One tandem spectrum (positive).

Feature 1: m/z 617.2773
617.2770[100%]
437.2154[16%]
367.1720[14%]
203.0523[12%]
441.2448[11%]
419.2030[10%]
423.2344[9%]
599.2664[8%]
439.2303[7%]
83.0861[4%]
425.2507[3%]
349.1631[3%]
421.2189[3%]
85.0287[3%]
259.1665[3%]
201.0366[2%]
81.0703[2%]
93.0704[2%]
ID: C27H46NaO14+; most likely C27H46O14 as [M+Na]+. No structure assigned. Estimated probability 0.97. tR 3.4 min.
Peak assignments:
  81.0703 = C6H9+
  83.0861 = C6H11+
  85.0287 = C4H5O2+
  93.0704 = C7H9+
  201.0366 = C6H10NaO6+
  203.0523 = C6H12NaO6+
  259.1665 = C15H24NaO2+
  349.1631 = C17H26NaO6+
  367.1720 = C17H28NaO7+
  419.2030 = C21H32NaO7+ loss of C6H14O7
  421.2189 = C21H34NaO7+ loss of C6H12O7
  423.2344 = C21H36NaO7+ loss of C6H10O7
  425.2507 = C21H38NaO7+ loss of C6H8O7
  437.2154 = C21H34NaO8+ loss of C6H12O6
  439.2303 = C21H36NaO8+ loss of C6H10O6
  441.2448 = C21H38NaO8+ loss of C6H8O6
  599.2664 = C27H44NaO13+ loss of H2O
  617.2770 = C27H46NaO14+ precursor

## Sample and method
Organism: Stachytarpheta cayennensis
MS platform: Q Exactive
This injection: extract: methanol-water (4:1); latitude and longitude as deposited: 21.59 N, 157.96 W; method: C18 reverse phase, positive mode, Q Exactive; material: plant
Dataset: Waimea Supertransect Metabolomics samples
